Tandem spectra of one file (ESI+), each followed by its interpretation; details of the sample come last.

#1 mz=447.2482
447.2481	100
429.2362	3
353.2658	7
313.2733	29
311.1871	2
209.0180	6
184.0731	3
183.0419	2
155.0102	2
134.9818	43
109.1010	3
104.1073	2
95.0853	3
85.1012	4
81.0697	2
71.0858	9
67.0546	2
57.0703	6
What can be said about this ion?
Likely formula C20H41O7P ([M+Na]+, ion C20H41NaO7P+). Likely class: Glycerophospholipids. Elutes at 432 s.
Peak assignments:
57.0703 = C4H9+
67.0546 = C5H7+
71.0858 = C5H11+
85.1012 = C6H13+
95.0853 = C7H11+
109.1010 = C8H13+
134.9818 = CH5NaO4P+
209.0180 = C4H11NaO6P+
313.2733 = C19H37O3+
353.2658 = C19H38NaO4+
447.2481 = precursor
Possible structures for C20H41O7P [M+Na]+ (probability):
CCCCCCCCCCCCCCCC(=O)OCC(O)COP(=O)(O)OC, p=51%
CCCCCCCCCCCCCCCC(=O)OC(CO)COP(=O)(O)OC (in silico), p=5%
something else, p=44%

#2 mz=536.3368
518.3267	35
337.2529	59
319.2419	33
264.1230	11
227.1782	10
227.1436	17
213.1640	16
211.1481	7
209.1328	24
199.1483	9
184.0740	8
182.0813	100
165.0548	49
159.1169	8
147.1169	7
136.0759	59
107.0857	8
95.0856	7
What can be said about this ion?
Composition C33H46NO5+; not identified further. Likely class: Steroids and steroid derivatives. Elutes at 283 s.
Peak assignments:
95.0856 = C7H11+
107.0857 = C8H11+
136.0759 = C8H10NO+
147.1169 = C11H15+
159.1169 = C12H15+
165.0548 = C9H9O3+
182.0813 = C9H12NO3+
199.1483 = C15H19+
209.1328 = C16H17+
211.1481 = C16H19+
213.1640 = C16H21+
227.1436 = C16H19O+
264.1230 = C14H18NO4+
319.2419 = C24H31+
337.2529 = C24H33O+
518.3267 = C33H44NO4+

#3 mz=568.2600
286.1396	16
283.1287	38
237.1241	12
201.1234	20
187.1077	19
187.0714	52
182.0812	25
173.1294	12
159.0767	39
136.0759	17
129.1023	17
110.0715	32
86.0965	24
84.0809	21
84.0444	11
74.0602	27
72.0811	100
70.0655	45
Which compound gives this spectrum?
Likely formula C25H37N5O10 ([M+H]+, ion C25H38N5O10+). Likely class: Carboxylic acids and derivatives. Elutes at 124 s.
Peak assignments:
70.0655 = C4H8N+
72.0811 = C4H10N+
74.0602 = C3H8NO+
84.0444 = C4H6NO+
84.0809 = C5H10N+
86.0965 = C5H12N+
110.0715 = C5H8N3+
129.1023 = C6H13N2O+
136.0759 = C8H10NO+
159.0767 = C6H11N2O3+
173.1294 = C8H17N2O2+
182.0812 = C9H12NO3+
187.0714 = C7H11N2O4+
187.1077 = C8H15N2O3+
201.1234 = C9H17N2O3+
237.1241 = C12H17N2O3+
283.1287 = C13H19N2O5+
286.1396 = C12H20N3O5+
Possible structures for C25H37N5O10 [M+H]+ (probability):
CC(C)C(NC(=O)C(CCC(=O)O)NC(=O)CN)C(=O)NC(C(=O)NC(Cc1ccc(O)cc1)C(=O)O)C(C)O (in silico), p=11%
something else, p=89%

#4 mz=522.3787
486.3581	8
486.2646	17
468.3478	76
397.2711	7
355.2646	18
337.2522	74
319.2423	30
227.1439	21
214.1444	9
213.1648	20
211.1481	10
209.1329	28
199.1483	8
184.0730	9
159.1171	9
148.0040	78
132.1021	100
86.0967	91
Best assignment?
[M+H]+ of C30H51NO6: Leucocholic acid, CC(C)CC(NC(=O)CCC(C)C1CCC2C3C(O)CC4CC(O)CCC4(C)C3CC(O)C12C)C(=O)O, or an isomer much like it. Likely class: Steroids and steroid derivatives. Elutes at 312 s.
Peak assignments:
86.0967 = C5H12N+
132.1021 = C6H14NO2+
159.1171 = C12H15+
199.1483 = C15H19+
209.1329 = C16H17+
211.1481 = C16H19+
213.1648 = C16H21+
214.1444 = C11H20NO3+
227.1439 = C16H19O+
468.3478 = C30H46NO3+
486.3581 = C30H48NO4+
Possible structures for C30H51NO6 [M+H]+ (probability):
Leucocholic acid, CC(C)CC(NC(=O)CCC(C)C1CCC2C3C(O)CC4CC(O)CCC4(C)C3CC(O)C12C)C(=O)O, p=8%
Ile-CA, CCC(C)C(NC(=O)CCC(C)C1CCC2C3C(O)CC4CC(O)CCC4(C)C3CC(O)C12C)C(=O)O, p=6%
CC(CCC(=O)NCCCCCC(=O)O)C1CCC2C3C(O)CC4CC(O)CCC4(C)C3CC(O)C12C, p=6%
CCC(C)C(NC(=O)CCC(C)C1CCC2C3CC(O)C4CC(O)CCC4(C)C3CC(O)C12C)C(=O)O, p=3%
COC(=O)C(NC(=O)CCC(C)C1CCC2C3C(O)CC4CC(O)CCC4(C)C3CC(O)C12C)C(C)C, p=3%
something else, p=74%

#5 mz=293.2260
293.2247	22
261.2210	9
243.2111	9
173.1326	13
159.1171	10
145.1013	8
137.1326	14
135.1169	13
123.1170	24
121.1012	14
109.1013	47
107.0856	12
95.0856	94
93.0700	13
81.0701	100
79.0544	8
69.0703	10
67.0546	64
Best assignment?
Composition C22H29+; not identified further. Elutes at 434 s.
Peak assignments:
67.0546 = C5H7+
69.0703 = C5H9+
79.0544 = C6H7+
81.0701 = C6H9+
93.0700 = C7H9+
95.0856 = C7H11+
107.0856 = C8H11+
109.1013 = C8H13+
121.1012 = C9H13+
123.1170 = C9H15+
135.1169 = C10H15+
137.1326 = C10H17+
145.1013 = C11H13+
159.1171 = C12H15+
173.1326 = C13H17+
243.2111 = C18H27+
293.2247 = precursor
Possible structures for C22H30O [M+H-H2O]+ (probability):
Desogestrel, C#CC1(O)CCC2C3CCC4=CCCCC4C3C(=C)CC21CC, p=11%
something else, p=89%

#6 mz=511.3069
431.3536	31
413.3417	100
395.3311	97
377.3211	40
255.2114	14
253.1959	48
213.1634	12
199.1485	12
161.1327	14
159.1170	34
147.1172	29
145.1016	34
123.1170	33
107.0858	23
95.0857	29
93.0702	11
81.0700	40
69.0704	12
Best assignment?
Likely formula C28H50O8S ([M+H-2H2O]+, ion C28H47O6S+). Elutes at 300 s.
Peak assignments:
69.0704 = C5H9+
81.0700 = C6H9+
93.0702 = C7H9+
95.0857 = C7H11+
107.0858 = C8H11+
123.1170 = C9H15+
145.1016 = C11H13+
147.1172 = C11H15+
159.1170 = C12H15+
161.1327 = C12H17+
199.1485 = C15H19+
213.1634 = C16H21+
253.1959 = C19H25+
255.2114 = C19H27+
413.3417 = C28H45O2+
431.3536 = C28H47O3+
Possible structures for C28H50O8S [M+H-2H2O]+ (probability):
CC(CCC(C)C(C)(O)COS(=O)(=O)O)C1CCC2C3C(O)CC4CC(O)CCC4(C)C3CC(O)C12C (in silico), p=11%
something else, p=89%

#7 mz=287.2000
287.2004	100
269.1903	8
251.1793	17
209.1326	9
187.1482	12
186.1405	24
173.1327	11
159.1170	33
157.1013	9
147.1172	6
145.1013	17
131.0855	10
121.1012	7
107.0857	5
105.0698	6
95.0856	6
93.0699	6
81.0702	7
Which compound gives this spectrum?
Composition C19H27O2+; not identified further. Elutes at 294 s.
Peak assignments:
81.0702 = C6H9+
93.0699 = C7H9+
95.0856 = C7H11+
105.0698 = C8H9+
107.0857 = C8H11+
121.1012 = C9H13+
131.0855 = C10H11+
145.1013 = C11H13+
147.1172 = C11H15+
157.1013 = C12H13+
159.1170 = C12H15+
173.1327 = C13H17+
186.1405 = C14H18+•
187.1482 = C14H19+
209.1326 = C16H17+
251.1793 = C19H23+
269.1903 = C19H25O+
287.2004 = precursor

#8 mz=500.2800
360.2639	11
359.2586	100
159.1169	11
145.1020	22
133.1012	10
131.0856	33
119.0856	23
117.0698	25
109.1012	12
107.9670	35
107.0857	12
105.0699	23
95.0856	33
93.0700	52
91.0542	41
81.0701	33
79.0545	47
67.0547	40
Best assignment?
Composition C25H43NO7P+; not identified further. Likely class: Glycerophospholipids. Elutes at 338 s.
Peak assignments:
67.0547 = C5H7+
79.0545 = C6H7+
81.0701 = C6H9+
91.0542 = C7H7+
93.0700 = C7H9+
95.0856 = C7H11+
105.0699 = C8H9+
107.0857 = C8H11+
109.1012 = C8H13+
117.0698 = C9H9+
119.0856 = C9H11+
131.0856 = C10H11+
133.1012 = C10H13+
145.1020 = C11H13+
159.1169 = C12H15+
359.2586 = C23H35O3+

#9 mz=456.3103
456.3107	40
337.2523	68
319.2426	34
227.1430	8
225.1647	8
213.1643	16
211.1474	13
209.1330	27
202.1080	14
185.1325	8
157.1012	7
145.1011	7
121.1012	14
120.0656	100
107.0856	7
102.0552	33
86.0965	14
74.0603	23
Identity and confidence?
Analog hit: Thr-UDCA | CC(O)C(NC(=O)CCC(C)C1CCC2C3C(O)CC4CC(O)CCC4(C)C3CCC12C)C(=O)O | [M+H-2H2O]+ | delta -2.0157 | -H2. Ion formula C28H42NO4+. The scaffold is a hypothesis. Elutes at 266 s.
Peak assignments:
102.0552 = C4H8NO2+
107.0856 = C8H11+
120.0656 = C4H10NO3+
121.1012 = C9H13+
145.1011 = C11H13+
157.1012 = C12H13+
185.1325 = C14H17+
202.1080 = C9H16NO4+
209.1330 = C16H17+
211.1474 = C16H19+
213.1643 = C16H21+
225.1647 = C17H21+
227.1430 = C16H19O+
319.2426 = C24H31+
337.2523 = C24H33O+
456.3107 = precursor

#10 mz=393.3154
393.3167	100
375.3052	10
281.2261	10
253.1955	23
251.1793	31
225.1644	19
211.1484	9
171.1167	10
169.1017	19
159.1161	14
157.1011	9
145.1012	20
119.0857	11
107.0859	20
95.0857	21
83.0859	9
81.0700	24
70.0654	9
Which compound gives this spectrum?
Level 4: C28H41O+. Elutes at 263 s.
Peak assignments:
81.0700 = C6H9+
83.0859 = C6H11+
95.0857 = C7H11+
107.0859 = C8H11+
119.0857 = C9H11+
145.1012 = C11H13+
157.1011 = C12H13+
159.1161 = C12H15+
169.1017 = C13H13+
171.1167 = C13H15+
211.1484 = C16H19+
225.1644 = C17H21+
251.1793 = C19H23+
253.1955 = C19H25+
281.2261 = C21H29+
375.3052 = C28H39+
393.3167 = precursor

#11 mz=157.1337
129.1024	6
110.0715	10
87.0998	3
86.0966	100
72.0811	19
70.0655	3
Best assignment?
Composition C8H17N2O+; not identified further. Elutes at 33 s.
Peak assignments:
72.0811 = C4H10N+
86.0966 = C5H12N+
129.1024 = C6H13N2O+

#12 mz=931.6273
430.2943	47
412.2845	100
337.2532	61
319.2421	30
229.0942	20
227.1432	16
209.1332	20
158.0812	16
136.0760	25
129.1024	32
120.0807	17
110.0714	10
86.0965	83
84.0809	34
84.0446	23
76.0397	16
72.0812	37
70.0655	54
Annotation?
Composition C52H87N2O12+; not identified further. Elutes at 269 s.
Peak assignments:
70.0655 = C4H8N+
72.0812 = C4H10N+
76.0397 = C2H6NO2+
84.0446 = C4H6NO+
84.0809 = C5H10N+
86.0965 = C5H12N+
120.0807 = C8H10N+
129.1024 = C6H13N2O+
136.0760 = C8H10NO+
158.0812 = C7H12NO3+
209.1332 = C16H17+
227.1432 = C16H19O+
229.0942 = C10H15NO5+•
319.2421 = C24H31+
337.2532 = C24H33O+
412.2845 = C26H38NO3+
430.2943 = C26H40NO4+
Possible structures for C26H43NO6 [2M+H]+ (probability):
glycocholic acid, CC(CCC(=O)NCC(=O)O)C1CCC2C3C(O)CC4CC(O)CCC4(C)C3CC(O)C12C, p=30%
CC(CCC(=O)NCC(=O)O)C1CCC2C3(O)CCC4CC(O)CCC4(C)C3CC(O)C12C, p=12%
glycohyocholic acid, CC(CCC(=O)NCC(=O)O)C1CCC2C3C(O)C(O)C4CC(O)CCC4(C)C3CCC12C, p=4%
something else, p=54%

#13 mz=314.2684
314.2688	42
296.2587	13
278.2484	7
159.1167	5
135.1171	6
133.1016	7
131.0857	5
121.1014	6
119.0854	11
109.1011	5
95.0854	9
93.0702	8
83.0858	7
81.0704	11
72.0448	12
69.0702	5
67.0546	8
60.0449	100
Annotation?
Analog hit: 3-hydroxyhexadecanoyl glycine | CCCCCCCCCCCCCC(O)CC(=O)NCC(=O)O | [M+H]+ | delta -15.9949 | -O. Formula C18H35NO3, [M+H]+. The formula is firmer than the structure. Elutes at 271 s.
Peak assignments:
60.0449 = C2H6NO+
67.0546 = C5H7+
69.0702 = C5H9+
81.0704 = C6H9+
83.0858 = C6H11+
93.0702 = C7H9+
95.0854 = C7H11+
109.1011 = C8H13+
121.1014 = C9H13+
135.1171 = C10H15+
296.2587 = C18H34NO2+
314.2688 = precursor

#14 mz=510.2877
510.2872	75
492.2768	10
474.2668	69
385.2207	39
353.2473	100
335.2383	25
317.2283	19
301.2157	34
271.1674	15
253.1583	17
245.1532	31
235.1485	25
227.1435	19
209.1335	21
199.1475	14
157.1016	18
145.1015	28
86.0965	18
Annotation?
Ion C25H38F2N5O4+; neutral C25H37F2N5O4, RDBE 9; structure open. Elutes at 267 s.
Peak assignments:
86.0965 = C5H12N+
199.1475 = C15H19+
235.1485 = C18H19+
245.1532 = C16H21O2+
253.1583 = C18H21O+
271.1674 = C16H21N3O+•
301.2157 = C20H29O2+
385.2207 = C22H27F2N4+
474.2668 = C25H34F2N5O2+
492.2768 = C25H36F2N5O3+
510.2872 = precursor

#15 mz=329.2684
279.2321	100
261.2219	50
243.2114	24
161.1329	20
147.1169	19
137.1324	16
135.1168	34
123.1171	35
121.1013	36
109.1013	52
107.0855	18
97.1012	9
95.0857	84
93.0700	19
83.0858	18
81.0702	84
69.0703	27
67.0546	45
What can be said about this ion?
Likely formula C19H36O4 ([M+H]+, ion C19H37O4+). Elutes at 370 s.
Peak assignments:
67.0546 = C5H7+
69.0703 = C5H9+
81.0702 = C6H9+
83.0858 = C6H11+
93.0700 = C7H9+
95.0857 = C7H11+
97.1012 = C7H13+
107.0855 = C8H11+
109.1013 = C8H13+
121.1013 = C9H13+
123.1171 = C9H15+
135.1168 = C10H15+
137.1324 = C10H17+
147.1169 = C11H15+
161.1329 = C12H17+
243.2114 = C18H27+
261.2219 = C18H29O+
279.2321 = C18H31O2+

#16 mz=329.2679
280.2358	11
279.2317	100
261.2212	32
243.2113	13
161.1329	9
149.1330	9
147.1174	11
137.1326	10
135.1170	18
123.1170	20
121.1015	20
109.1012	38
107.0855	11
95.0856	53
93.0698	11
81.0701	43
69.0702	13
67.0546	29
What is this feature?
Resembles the [M+H-H2O]+ spectrum of FA 18:1;O methyl ester (m/z 295.2632); the precursor differs by +H2O2. That gives C19H37O4+. The link is tentative. Elutes at 301 s.
Peak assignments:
67.0546 = C5H7+
69.0702 = C5H9+
81.0701 = C6H9+
93.0698 = C7H9+
95.0856 = C7H11+
107.0855 = C8H11+
109.1012 = C8H13+
121.1015 = C9H13+
123.1170 = C9H15+
135.1170 = C10H15+
137.1326 = C10H17+
147.1174 = C11H15+
149.1330 = C11H17+
161.1329 = C12H17+
279.2317 = C18H31O2+

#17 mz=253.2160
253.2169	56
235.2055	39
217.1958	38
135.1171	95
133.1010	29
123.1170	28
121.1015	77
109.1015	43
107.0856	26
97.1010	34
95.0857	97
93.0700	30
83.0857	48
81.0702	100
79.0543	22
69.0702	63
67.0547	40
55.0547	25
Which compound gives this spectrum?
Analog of FA 18:2;O; mass difference -44.0262, -C2H4O. Ion C16H29O2+, neutral C16H28O2. The scaffold is a hypothesis. Elutes at 270 s.
Peak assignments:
55.0547 = C4H7+
67.0547 = C5H7+
69.0702 = C5H9+
79.0543 = C6H7+
81.0702 = C6H9+
83.0857 = C6H11+
93.0700 = C7H9+
95.0857 = C7H11+
97.1010 = C7H13+
107.0856 = C8H11+
109.1015 = C8H13+
121.1015 = C9H13+
123.1170 = C9H15+
133.1010 = C10H13+
135.1171 = C10H15+
217.1958 = C16H25+
235.2055 = C16H27O+
253.2169 = precursor

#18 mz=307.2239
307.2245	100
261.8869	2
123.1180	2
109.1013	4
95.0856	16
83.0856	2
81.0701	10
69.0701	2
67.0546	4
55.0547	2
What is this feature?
Composition C17H32NaO3+; not identified further. This ion alone may not settle the call. Elutes at 454 s.
Peak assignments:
55.0547 = C4H7+
67.0546 = C5H7+
69.0701 = C5H9+
81.0701 = C6H9+
83.0856 = C6H11+
95.0856 = C7H11+
109.1013 = C8H13+
307.2245 = precursor

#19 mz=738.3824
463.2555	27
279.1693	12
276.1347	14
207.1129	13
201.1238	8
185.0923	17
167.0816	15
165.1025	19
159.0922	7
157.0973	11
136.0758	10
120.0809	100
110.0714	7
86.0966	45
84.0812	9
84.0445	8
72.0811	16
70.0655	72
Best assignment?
Likely formula C37H51N7O9 ([M+H]+, ion C37H52N7O9+). Elutes at 213 s.
Peak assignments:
70.0655 = C4H8N+
72.0811 = C4H10N+
84.0445 = C4H6NO+
84.0812 = C5H10N+
86.0966 = C5H12N+
110.0714 = C5H8N3+
120.0809 = C8H10N+
136.0758 = C8H10NO+
157.0973 = C7H13N2O2+
159.0922 = C10H11N2+
165.1025 = C9H13N2O+
167.0816 = C8H11N2O2+
185.0923 = C8H13N2O3+
201.1238 = C9H17N2O3+
207.1129 = C11H15N2O2+
276.1347 = C14H18N3O3+
279.1693 = C13H21N5O2+•
463.2555 = C23H35N4O6+

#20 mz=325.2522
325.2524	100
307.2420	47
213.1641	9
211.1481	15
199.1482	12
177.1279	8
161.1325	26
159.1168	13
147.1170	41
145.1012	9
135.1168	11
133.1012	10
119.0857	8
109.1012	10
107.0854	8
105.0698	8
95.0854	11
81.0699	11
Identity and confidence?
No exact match. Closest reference: pregnenolone, CC(=O)C1CCC2C3CC=C4CC(O)CCC4(C)C3CCC12C ([M+H-H2O]+ 299.2369), shifted by +26.0157 (+C2H2). That gives C23H33O+. Probably C2H2 more (two carbons and a double bond); the site is not known. The formula is firmer than the structure. Elutes at 272 s.
Peak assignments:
81.0699 = C6H9+
95.0854 = C7H11+
105.0698 = C8H9+
107.0854 = C8H11+
109.1012 = C8H13+
119.0857 = C9H11+
133.1012 = C10H13+
135.1168 = C10H15+
145.1012 = C11H13+
147.1170 = C11H15+
159.1168 = C12H15+
161.1325 = C12H17+
177.1279 = C12H17O+
199.1482 = C15H19+
211.1481 = C16H19+
213.1641 = C16H21+
307.2420 = C23H31+
325.2524 = precursor

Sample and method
Source: Mus musculus
MS platform: Q Exactive
Preparation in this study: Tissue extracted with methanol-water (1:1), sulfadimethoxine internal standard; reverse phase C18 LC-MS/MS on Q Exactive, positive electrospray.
Sample metadata: material: jejunum; method: reverse phase C18, positive ESI, Q Exactive; extract: methanol-water (1:1)
Project: ABX 3D Mouse Plates 1-16
MassIVE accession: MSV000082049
